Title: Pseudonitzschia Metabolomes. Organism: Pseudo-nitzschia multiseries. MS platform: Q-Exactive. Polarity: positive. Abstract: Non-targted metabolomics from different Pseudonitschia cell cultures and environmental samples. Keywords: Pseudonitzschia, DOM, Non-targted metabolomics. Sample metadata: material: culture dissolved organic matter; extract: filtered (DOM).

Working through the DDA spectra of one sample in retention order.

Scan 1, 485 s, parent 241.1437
major (>50%)	121.101 [C9H13+ (C4H8O4 lost)]	135.117 [C10H15+ (C3H6O4 lost)]	99.044 [C5H7O2+ (C8H14O2 lost)]	107.086 [C8H11+ (C5H10O4 lost)]	163.112 [C11H15O+ (C2H6O3 lost)]	241.144 [C13H21O4+ precursor]
moderate (10-50%)	123.080 [C8H11O+ (C5H10O3 lost)]	205.123 [C13H17O2+ (2 H2O lost)]	109.101 [C8H13+ (C5H8O4 lost)]	223.133 [C13H19O3+ (H2O lost)]
Annotation: Likely formula C13H20O4 ([M+H]+, ion C13H21O4+).

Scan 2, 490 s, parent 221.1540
major (>50%)	221.154 [C14H21O2+ precursor]
moderate (10-50%)	203.143 [C14H19O+ (H2O lost)]	161.133 [C12H17+ (C2H4O2 lost)]	179.143 [C12H19O+ (C2H2O lost)]	159.117 [C12H15+ (C2H6O2 lost)]
minor (<10%)	133.101 [C10H13+ (C4H8O2 lost)]	105.070 [C8H9+ (C6H12O2 lost)]	119.086 [C9H11+ (C5H10O2 lost)]	175.148 [C13H19+ (CH2O2 lost)]	161.097 [C11H13O+ (C3H8O lost)]
Annotation: Ion formula C14H21O2+; adduct and structure open.

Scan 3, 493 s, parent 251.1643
major (>50%)	251.164 [C15H23O3+ precursor]
moderate (10-50%)	175.112 [C12H15O+ (C3H8O2 lost)]	145.101 [C11H13+ (C4H10O3 lost)]	215.143 [C15H19O+ (2 H2O lost)]	147.117 [C11H15+ (C4H8O3 lost)]	105.070 [C8H9+ (C7H14O3 lost)]	205.159 [C14H21O+ (CH2O2 lost)]	233.154 [C15H21O2+ (H2O lost)]	157.102 [C12H13+ (C3H10O3 lost)]
minor (<10%)	163.112 [C11H15O+ (C4H8O2 lost)]
Annotation: Ion formula C15H23O3+; adduct and structure open.

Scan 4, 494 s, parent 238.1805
major (>50%)	238.181 [C14H24NO2+ precursor]
moderate (10-50%)	111.081 [C7H11O+ (C7H13NO lost)]	206.155 [C13H20NO+ (CH4O lost)]	161.133 [C12H17+ (C2H7NO2 lost)]	81.070 [C6H9+ (C8H15NO2 lost)]	119.086 [C9H11+ (C5H13NO2 lost)]	164.107 [C10H14NO+ (C4H10O lost)]	221.155	147.117 [C11H15+ (C3H9NO2 lost)]
minor (<10%)	163.112 [C11H15O+ (C3H9NO lost)]
Annotation: Ion formula C14H24NO2+; adduct and structure open.

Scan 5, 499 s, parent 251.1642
major (>50%)	251.164 [C15H23O3+ precursor]
moderate (10-50%)	175.112 [C12H15O+ (C3H8O2 lost)]	147.117 [C11H15+ (C4H8O3 lost)]	205.159 [C14H21O+ (CH2O2 lost)]	215.144 [C15H19O+ (2 H2O lost)]	233.154 [C15H21O2+ (H2O lost)]	157.102 [C12H13+ (C3H10O3 lost)]
minor (<10%)	197.133 [C15H17+ (3 H2O lost)]	187.148 [C14H19+ (CH2O2 + H2O lost)]	145.102 [C11H13+ (C4H10O3 lost)]
Annotation: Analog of Damsin (C=C1C(=O)OC2C1CCC(C)C1CCC(=O)C12C); mass difference +2.0157, +H2. Ion C15H23O3+, neutral C15H22O3. Likely change: two more hydrogens (a reduced form). Treat the relationship as a lead only.

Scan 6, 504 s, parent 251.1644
major (>50%)	251.164 [C15H23O3+ precursor]	123.081 [C8H11O+ (C7H12O2 lost)]
moderate (10-50%)	147.117 [C11H15+ (C4H8O3 lost)]	187.148 [C14H19+ (CH2O2 + H2O lost)]	233.154 [C15H21O2+ (H2O lost)]	123.044	145.101 [C11H13+ (C4H10O3 lost)]	205.159 [C14H21O+ (CH2O2 lost)]	159.117 [C12H15+ (C3H8O3 lost)]	175.112 [C12H15O+ (C3H8O2 lost)]
Annotation: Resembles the [M+H]+ spectrum of Damsin (C=C1C(=O)OC2C1CCC(C)C1CCC(=O)C12C, m/z 249.1485); the precursor differs by +H2. That gives C15H22O3 ([M+H]+). Reads as two more hydrogens (a reduced form). Treat the relationship as a lead only.

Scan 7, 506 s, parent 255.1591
major (>50%)	195.138 [C12H19O2+ (C2H4O2 lost)]
moderate (10-50%)	109.101 [C8H13+ (C6H10O4 lost)]	139.076 [C8H11O2+ (C6H12O2 lost)]	149.133 [C11H17+ (C3H6O4 lost)]	151.148 [C11H19+ (C3H4O4 lost)]
minor (<10%)	255.159 [C14H23O4+ precursor]	167.143 [C11H19O+ (C3H4O3 lost)]	137.096 [C9H13O+ (C5H10O3 lost)]	95.086 [C7H11+ (C7H12O4 lost)]	125.096 [C8H13O+ (C6H10O3 lost)]
Annotation: Ion formula C14H23O4+; adduct and structure open.

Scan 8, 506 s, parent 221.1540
major (>50%)	221.154 [C14H21O2+ precursor]
moderate (10-50%)	203.143 [C14H19O+ (H2O lost)]	107.049 [C7H7O+ (C7H14O lost)]	147.081 [C10H11O+ (C4H10O lost)]	161.133 [C12H17+ (C2H4O2 lost)]	119.086 [C9H11+ (C5H10O2 lost)]	133.101 [C10H13+ (C4H8O2 lost)]	161.096 [C11H13O+ (C3H8O lost)]	175.148 [C13H19+ (CH2O2 lost)]	105.070 [C8H9+ (C6H12O2 lost)]
Annotation: Ion formula C14H21O2+; adduct and structure open.

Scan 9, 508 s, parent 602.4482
major (>50%)	103.075 [C5H11O2+]	117.091 [C6H13O2+]	161.117 [C8H17O3+]
moderate (10-50%)	175.133 [C9H19O3+]	101.060 [C5H9O2+]	115.076 [C6H11O2+]	219.160 [C11H23O4+]	447.347
minor (<10%)	233.176 [C12H25O4+]	551.273
Annotation: Likely formula C29H60O11 ([M+NH4]+, ion C29H64NO11+). Likely class: Organooxygen compounds.
Candidates for C29H60O11 [M+NH4]+, with the chance of each: 12% CC(O)COC(C)COC(C)COC(C)COC(C)COC(C)COC(C)COC(C)COC(C)COCCO (in silico); 5% CCOCC(O)COC(C)COC(C)COC(C)COC(C)COC(C)COC(C)COC(C)COC(C)CO; 4% CC(CO)OCC(C)OCC(C)OCC(C)OCC(C)OCC(C)OCC(C)OCC(C)OCC(C)OCCO (in silico); 79% none of these

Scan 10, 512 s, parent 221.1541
major (>50%)	203.143 [C14H19O+ (H2O lost)]	221.154 [C14H21O2+ precursor]	161.133 [C12H17+ (C2H4O2 lost)]
moderate (10-50%)	119.086 [C9H11+ (C5H10O2 lost)]	161.097 [C11H13O+ (C3H8O lost)]	175.148 [C13H19+ (CH2O2 lost)]	133.101 [C10H13+ (C4H8O2 lost)]	105.070 [C8H9+ (C6H12O2 lost)]	174.985	123.081 [C8H11O+ (C6H10O lost)]
Annotation: Ion formula C14H21O2+; adduct and structure open.

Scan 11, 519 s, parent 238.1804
major (>50%)	238.181 [C14H24NO2+ precursor]	111.081 [C7H11O+ (C7H13NO lost)]
moderate (10-50%)	206.154 [C13H20NO+ (CH4O lost)]	161.133 [C12H17+ (C2H7NO2 lost)]	119.086 [C9H11+ (C5H13NO2 lost)]	81.070 [C6H9+ (C8H15NO2 lost)]	163.112 [C11H15O+ (C3H9NO lost)]	189.128 [C13H17O+ (CH7NO lost)]	164.107 [C10H14NO+ (C4H10O lost)]	221.154 [C14H21O2+ (NH3 lost)]
Annotation: Ion formula C14H24NO2+; adduct and structure open.

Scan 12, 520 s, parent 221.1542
major (>50%)	161.133 [C12H17+ (C2H4O2 lost)]	121.101 [C9H13+ (C5H8O2 lost)]
moderate (10-50%)	221.154 [C14H21O2+ precursor]	163.112 [C11H15O+ (C3H6O lost)]	119.086 [C9H11+ (C5H10O2 lost)]	203.143 [C14H19O+ (H2O lost)]	105.070 [C8H9+ (C6H12O2 lost)]	179.143 [C12H19O+ (C2H2O lost)]	123.081 [C8H11O+ (C6H10O lost)]	133.101 [C10H13+ (C4H8O2 lost)]
Annotation: Ion formula C14H21O2+; adduct and structure open.

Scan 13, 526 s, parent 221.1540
major (>50%)	221.154 [C14H21O2+ precursor]	93.070 [C7H9+ (C7H12O2 lost)]	135.117 [C10H15+ (C4H6O2 lost)]	203.143 [C14H19O+ (H2O lost)]
moderate (10-50%)	163.112 [C11H15O+ (C3H6O lost)]	161.133 [C12H17+ (C2H4O2 lost)]	161.097 [C11H13O+ (C3H8O lost)]	107.086 [C8H11+ (C6H10O2 lost)]	175.148 [C13H19+ (CH2O2 lost)]	119.086 [C9H11+ (C5H10O2 lost)]
Annotation: Ion formula C14H21O2+; adduct and structure open.

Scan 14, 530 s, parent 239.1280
major (>50%)	153.055 [C8H9O3+ (C5H10O lost)]	221.118 [C13H17O3+ (H2O lost)]	165.055 [C9H9O3+ (C4H10O lost)]	133.101 [C10H13+ (C3H6O4 lost)]
moderate (10-50%)	193.123 [C12H17O2+ (CH2O2 lost)]	123.081 [C8H11O+ (C5H8O3 lost)]	137.060 [C8H9O2+ (C5H10O2 lost)]	85.029 [C4H5O2+ (C9H14O2 lost)]	177.128 [C12H17O+ (CH2O3 lost)]	147.117 [C11H15+ (C2H4O4 lost)]
Annotation: Ion formula C13H19O4+; adduct and structure open.

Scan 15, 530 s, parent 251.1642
major (>50%)	149.096 [C10H13O+ (C5H10O2 lost)]	207.138 [C13H19O2+ (C2H4O lost)]
moderate (10-50%)	233.154 [C15H21O2+ (H2O lost)]	251.164 [C15H23O3+ precursor]	147.117 [C11H15+ (C4H8O3 lost)]	191.143 [C13H19O+ (C2H4O2 lost)]	151.112 [C10H15O+ (C5H8O2 lost)]	83.049 [C5H7O+ (C10H16O2 lost)]	205.159 [C14H21O+ (CH2O2 lost)]	107.086 [C8H11+ (C7H12O3 lost)]
Annotation: Likely formula C15H22O3 ([M+H]+, ion C15H23O3+).

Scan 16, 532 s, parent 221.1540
major (>50%)	221.154 [C14H21O2+ precursor]	161.096 [C11H13O+ (C3H8O lost)]	163.112 [C11H15O+ (C3H6O lost)]	174.985	203.143 [C14H19O+ (H2O lost)]
moderate (10-50%)	179.143 [C12H19O+ (C2H2O lost)]	161.133 [C12H17+ (C2H4O2 lost)]	133.101 [C10H13+ (C4H8O2 lost)]	119.086 [C9H11+ (C5H10O2 lost)]	175.148 [C13H19+ (CH2O2 lost)]
Annotation: Ion formula C14H21O2+; adduct and structure open.

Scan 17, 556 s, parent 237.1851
major (>50%)	237.185 [C15H25O2+ precursor]	159.117 [C12H15+ (C3H10O2 lost)]	219.175 [C15H23O+ (H2O lost)]	201.164 [C15H21+ (2 H2O lost)]	161.133 [C12H17+ (C3H8O2 lost)]	109.101 [C8H13+ (C7H12O2 lost)]	121.101 [C9H13+ (C6H12O2 lost)]	137.096 [C9H13O+ (C6H12O lost)]
moderate (10-50%)	179.143 [C12H19O+ (C3H6O lost)]	177.128 [C12H17O+ (C3H8O lost)]
Annotation: Ion formula C15H25O2+; adduct and structure open.

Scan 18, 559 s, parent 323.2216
major (>50%)	133.101 [C10H13+ (C9H18O4 lost)]	231.175 [C16H23O+ (C3H8O3 lost)]	213.164 [C16H21+ (C3H10O4 lost)]	147.117 [C11H15+ (C8H16O4 lost)]	323.221 [C19H31O4+ precursor]
moderate (10-50%)	121.101 [C9H13+]	119.086 [C9H11+]	91.054 [C7H7+]	135.117 [C10H15+ (C9H16O4 lost)]	131.086 [C10H11+ (C9H20O4 lost)]
Annotation: Ion formula C19H31O4+; adduct and structure open.

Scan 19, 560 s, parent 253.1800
major (>50%)	139.075 [C8H11O2+ (C7H14O lost)]
moderate (10-50%)	235.169 [C15H23O2+ (H2O lost)]	175.148 [C13H19+ (C2H6O3 lost)]	93.070 [C7H9+ (C8H16O3 lost)]	107.086 [C8H11+ (C7H14O3 lost)]	189.164 [C14H21+ (CH2O2 + H2O lost)]	135.117 [C10H15+ (C5H10O3 lost)]	207.175 [C14H23O+ (CH2O2 lost)]	119.086 [C9H11+ (C6H14O3 lost)]	193.159 [C13H21O+ (C2H4O2 lost)]
Annotation: Likely formula C15H24O3 ([M+H]+, ion C15H25O3+).

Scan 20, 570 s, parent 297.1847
major (>50%)	297.185 [C20H25O2+ precursor]	207.139 [C13H19O2+ (C7H6 lost)]	251.180 [C19H23+ (CH2O2 lost)]	149.096 [C10H13O+ (C10H12O lost)]	171.117 [C13H15+ (C7H10O2 lost)]	81.070 [C6H9+]	147.117 [C11H15+ (C9H10O2 lost)]
moderate (10-50%)	233.154 [C15H21O2+ (C5H4 lost)]	145.102 [C11H13+ (C9H12O2 lost)]	95.086 [C7H11+]
Annotation: Ion formula C20H25O2+; adduct and structure open.

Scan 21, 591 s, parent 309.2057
major (>50%)	115.039 [C5H7O3+ (C13H22O lost)]	193.123 [C12H17O2+ (C6H12O2 lost)]	281.211 [C17H29O3+ (CO lost)]	221.118 [C13H17O3+ (C5H12O lost)]
moderate (10-50%)	165.055 [C9H9O3+ (C9H20O lost)]	137.060 [C8H9O2+ (C10H20O2 lost)]	123.081 [C8H11O+ (C10H18O3 lost)]	133.101 [C10H13+ (C8H16O4 lost)]	179.107 [C11H15O2+ (C7H14O2 lost)]	253.144 [C14H21O4+ (C4H8 lost)]
Annotation: Ion formula C18H29O4+; adduct and structure open.

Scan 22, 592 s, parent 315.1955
major (>50%)	315.195 [C20H27O3+ precursor]	187.112 [C13H15O+ (C7H12O2 lost)]
moderate (10-50%)	297.185 [C20H25O2+ (H2O lost)]	171.117 [C13H15+ (C7H12O3 lost)]	251.180 [C19H23+ (CH2O2 + H2O lost)]	95.086 [C7H11+]	81.070 [C6H9+]	181.102 [C14H13+ (C6H14O3 lost)]	129.070 [C10H9+ (C10H18O3 lost)]	93.070 [C7H9+]
Annotation: Ion formula C20H27O3+; adduct and structure open.
Candidates for C20H28O4 [M+H-H2O]+, with the chance of each: 7% CC(C)(O)c1ccc2c(c1)C(O)CC1C(C)(C(=O)O)CCCC21C; 5% CC(C)c1ccc2c(c1)C(OO)CC1C(C)(C(=O)O)CCCC21C; 88% none of these

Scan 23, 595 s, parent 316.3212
major (>50%)	316.321 [C19H42NO2+ precursor]
moderate (10-50%)	106.086	88.076
minor (<10%)	215.110	169.105	85.101 [C6H13+]	149.060	150.063	138.128	232.137
Annotation: Ion formula C19H42NO2+; adduct and structure open.

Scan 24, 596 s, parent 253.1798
major (>50%)	197.117 [C11H17O3+ (C4H8 lost)]
moderate (10-50%)	141.055 [C7H9O3+ (C8H16 lost)]	189.164 [C14H21+ (CH2O2 + H2O lost)]	253.180 [C15H25O3+ precursor]	179.107 [C11H15O2+ (C4H10O lost)]	149.133 [C11H17+ (C4H8O3 lost)]	207.175 [C14H23O+ (CH2O2 lost)]	175.148 [C13H19+ (C2H6O3 lost)]	147.117 [C11H15+ (C4H10O3 lost)]	133.101 [C10H13+ (C5H12O3 lost)]
Annotation: Likely formula C15H24O3 ([M+H]+, ion C15H25O3+).

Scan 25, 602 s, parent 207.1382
major (>50%)	161.133 [C12H17+ (CH2O2 lost)]
moderate (10-50%)	207.138 [C13H19O2+ precursor]	107.086 [C8H11+ (C5H8O2 lost)]	147.117 [C11H15+ (C2H4O2 lost)]	93.070 [C7H9+ (C6H10O2 lost)]	119.086 [C9H11+ (C4H8O2 lost)]	109.065 [C7H9O+ (C6H10O lost)]	115.964	189.128 [C13H17O+ (H2O lost)]	105.070 [C8H9+ (C5H10O2 lost)]
Annotation: Ion formula C13H19O2+; adduct and structure open.

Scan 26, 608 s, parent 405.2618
major (>50%)	405.263 [C22H38NaO5+ precursor]
moderate (10-50%)	317.245 [C19H34NaO2+ (C3H4O3 lost)]	387.252 [C22H36NaO4+ (H2O lost)]	343.262 [C21H36NaO2+ (CH2O3 lost)]
minor (<10%)	359.257	347.256 [C20H36NaO3+ (C2H2O2 lost)]	359.163	107.086
Annotation: Likely formula C22H38O5 ([M+Na]+, ion C22H38NaO5+).

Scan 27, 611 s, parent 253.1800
major (>50%)	85.065 [C5H9O+ (C10H16O2 lost)]	189.164 [C14H21+ (CH2O2 + H2O lost)]	207.175 [C14H23O+ (CH2O2 lost)]	149.133 [C11H17+ (C4H8O3 lost)]
moderate (10-50%)	147.117 [C11H15+ (C4H10O3 lost)]	133.101 [C10H13+ (C5H12O3 lost)]	93.070 [C7H9+ (C8H16O3 lost)]	253.179 [C15H25O3+ precursor]	105.070 [C8H9+ (C7H16O3 lost)]	151.112 [C10H15O+ (C5H10O2 lost)]
Annotation: Likely formula C15H24O3 ([M+H]+, ion C15H25O3+).

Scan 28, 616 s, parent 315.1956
major (>50%)	315.194 [C20H27O3+ precursor]	297.185 [C20H25O2+ (H2O lost)]
moderate (10-50%)	171.117 [C13H15+ (C7H12O3 lost)]	187.112	251.180 [C19H23+ (CH2O2 + H2O lost)]	95.086 [C7H11+]	181.102 [C14H13+ (C6H14O3 lost)]	129.070 [C10H9+ (C10H18O3 lost)]	93.070 [C7H9+]	143.086 [C11H11+ (C9H16O3 lost)]
Annotation: Level 3: related to the [M+H-H2O]+ ion of Gitoxigenin, CC12CCC(O)CC1CCC1C2CCC2(C)C(C3=CC(=O)OC3)C(O)CC12O, with -C3H6O (-58.0419 Da). That gives C20H27O3+. The scaffold is a hypothesis.

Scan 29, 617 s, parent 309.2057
major (>50%)	115.039 [C5H7O3+ (C13H22O lost)]	193.123 [C12H17O2+ (C6H12O2 lost)]	221.118 [C13H17O3+ (C5H12O lost)]	133.065 [C9H9O+ (C9H20O3 lost)]
moderate (10-50%)	281.211 [C17H29O3+ (CO lost)]	85.029 [C4H5O2+]	291.138	165.055 [C9H9O3+ (C9H20O lost)]	175.112 [C12H15O+ (C6H14O3 lost)]	137.060 [C8H9O2+ (C10H20O2 lost)]
Annotation: Ion formula C18H29O4+; adduct and structure open.

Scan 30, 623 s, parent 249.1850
major (>50%)	249.185 [C16H25O2+ precursor]
moderate (10-50%)	175.148 [C13H19+ (C3H6O2 lost)]	189.164 [C14H21+ (C2H4O2 lost)]	122.073 [C8H10O+•]	217.158 [C15H21O+ (CH4O lost)]	133.101 [C10H13+ (C6H12O2 lost)]	121.101 [C9H13+ (C7H12O2 lost)]	107.086 [C8H11+ (C8H14O2 lost)]	105.070 [C8H9+ (C8H16O2 lost)]	119.086 [C9H11+ (C7H14O2 lost)]
Annotation: Ion formula C16H25O2+; adduct and structure open.

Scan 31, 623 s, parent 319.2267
major (>50%)	319.226 [C20H31O3+ precursor]
moderate (10-50%)	273.222 [C19H29O+ (CH2O2 lost)]	255.211 [C19H27+ (CH2O2 + H2O lost)]
minor (<10%)	165.128 [C11H17O+ (C9H14O2 lost)]	191.143 [C13H19O+ (C7H12O2 lost)]	109.101 [C8H13+]	147.117 [C11H15+ (C9H16O3 lost)]	301.216 [C20H29O2+ (H2O lost)]	149.096 [C10H13O+ (C10H18O2 lost)]	95.086 [C7H11+]
Annotation: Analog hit: 7-hydroxy-1,4a-dimethyl-9-oxo-7-propan-2-yl-2,3,4,4b,5,6,10,10a-octahydrophenanthrene-1-carboxylic acid | CC(C)C1(O)C=C2C(=O)CC3C(C)(C(=O)O)CCCC3(C)C2CC1 | [M+H-H2O]+ | delta +2.0157 | +H2. Ion formula C20H31O3+. Most simply two more hydrogens (a reduced form), position undetermined. The scaffold is a hypothesis.

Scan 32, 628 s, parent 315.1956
major (>50%)	297.185 [C20H25O2+ (H2O lost)]	251.180 [C19H23+ (CH2O2 + H2O lost)]	171.117 [C13H15+ (C7H12O3 lost)]	315.195 [C20H27O3+ precursor]	129.070 [C10H9+ (C10H18O3 lost)]
moderate (10-50%)	187.148	181.101 [C14H13+ (C6H14O3 lost)]	81.070 [C6H9+]	209.133 [C16H17+ (C4H10O3 lost)]	183.117 [C14H15+ (C6H12O3 lost)]
Annotation: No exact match. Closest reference: Gitoxigenin, CC12CCC(O)CC1CCC1C2CCC2(C)C(C3=CC(=O)OC3)C(O)CC12O ([M+H-H2O]+ 373.2373), shifted by -58.0419 (-C3H6O). Ion formula C20H27O3+. The scaffold is a hypothesis.

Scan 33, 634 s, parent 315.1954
major (>50%)	315.194 [C20H27O3+ precursor]
moderate (10-50%)	171.117 [C13H15+ (C7H12O3 lost)]	297.184 [C20H25O2+ (H2O lost)]	251.180 [C19H23+ (CH2O2 + H2O lost)]	95.086 [C7H11+]	129.070 [C10H9+ (C10H18O3 lost)]	93.070 [C7H9+]	131.086 [C10H11+ (C10H16O3 lost)]	187.148	117.070 [C9H9+ (C11H18O3 lost)]
Annotation: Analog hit: Gitoxigenin | CC12CCC(O)CC1CCC1C2CCC2(C)C(C3=CC(=O)OC3)C(O)CC12O | [M+H-H2O]+ | delta -58.0419 | -C3H6O. That gives C20H27O3+. The link is tentative.

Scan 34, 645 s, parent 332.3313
major (>50%)	332.332 [C23H42N+ precursor]
moderate (10-50%)	91.054 [C7H7+]	240.269 [C16H34N+ (C7H8 lost)]
minor (<10%)	80.948
Annotation: Benzyl-dimethyl-tetradecylammonium, CCCCCCCCCCCCCC[N+](C)(C)Cc1ccccc1 or a close isomer (C23H42N, [M]+). Likely class: Benzene and substituted derivatives.
Candidates for C23H42N [M]+, with the chance of each: 94% Benzyl-dimethyl-tetradecylammonium, CCCCCCCCCCCCCC[N+](C)(C)Cc1ccccc1; 6% none of these

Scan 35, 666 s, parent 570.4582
major (>50%)	89.060 [C4H9O2+]	133.086 [C6H13O3+]
moderate (10-50%)	177.113 [C8H17O4+]	117.091 [C6H13O2+]
minor (<10%)	85.102 [C6H13+]	371.225	95.085 [C7H11+]	553.427	227.202 [C14H27O2+]	173.911
Annotation: Likely formula C29H60O9 ([M+NH4]+, ion C29H64NO9+). Likely class: Organooxygen compounds.
Candidates for C29H60O9 [M+NH4]+, with the chance of each: 26% CCCCCCCCCCCC(C)OCCOCCOCCOCCOCCOCCOCCOCCO; 14% CCCCCCCCCCCCCOCCOCCOCCOCCOCCOCCOCCOCCO; 4% CCCCCCCCCCC(CC)OCCOCCOCCOCCOCCOCCOCCOCCO (in silico); 3% CCCCCCC(CCCCCC)OCCOCCOCCOCCOCCOCCOCCOCCO (in silico); 53% none of these

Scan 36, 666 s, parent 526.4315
major (>50%)	89.060	133.086
moderate (10-50%)	85.101 [C6H13+]	177.112	509.404 [C27H57O8+ (NH3 lost)]	327.203
minor (<10%)	117.091 [C6H13O2+]	107.070	87.044	315.290
Annotation: Likely formula C27H56O8 ([M+NH4]+, ion C27H60NO8+).
Candidates for C27H56O8 [M+NH4]+, with the chance of each: 19% CCCCCCCCCCCCCOCCOCCOCCOCCOCCOCCOCCO; 10% CCCCCCCCCCCC(C)OCCOCCOCCOCCOCCOCCOCCO (in silico); 71% none of these

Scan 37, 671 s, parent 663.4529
major (>50%)	495.266 [C30H40O4P+ (C12H24 lost)]	551.329 [C34H48O4P+ (C8H16 lost)]	439.204 [C26H32O4P+]
moderate (10-50%)	383.142 [C22H24O4P+]	607.393 [C38H56O4P+ (C4H8 lost)]	327.078
minor (<10%)	663.453 [C42H64O4P+ precursor]
Annotation: Neutral formula C42H63O4P ([M+H]+); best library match Tris(2,4-di-tert-butylphenyl)phosphate, SMILES CC(C)(C)c1ccc(OP(=O)(Oc2ccc(C(C)(C)C)cc2C(C)(C)C)Oc2ccc(C(C)(C)C)cc2C(C)(C)C)c(C(C)(C)C)c1.

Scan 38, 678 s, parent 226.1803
major (>50%)	173.133 [C13H17+ (2 H2O + NH3 lost)]	81.070 [C6H9+ (C7H15NO2 lost)]	95.086 [C7H11+ (C6H13NO2 lost)]	107.086 [C8H11+ (C5H13NO2 lost)]
moderate (10-50%)	131.086 [C10H11+ (C3H13NO2 lost)]	161.970	93.070 [C7H9+ (C6H15NO2 lost)]	226.181 [C13H24NO2+ precursor]	163.148 [C12H19+ (CH5NO2 lost)]	117.980
Annotation: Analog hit: Brassylic acid | O=C(O)CCCCCCCCCCCC(=O)O | [M+H-H2O]+ | delta -0.9840 | +HN -O. That gives C13H24NO2+. The scaffold is a hypothesis.
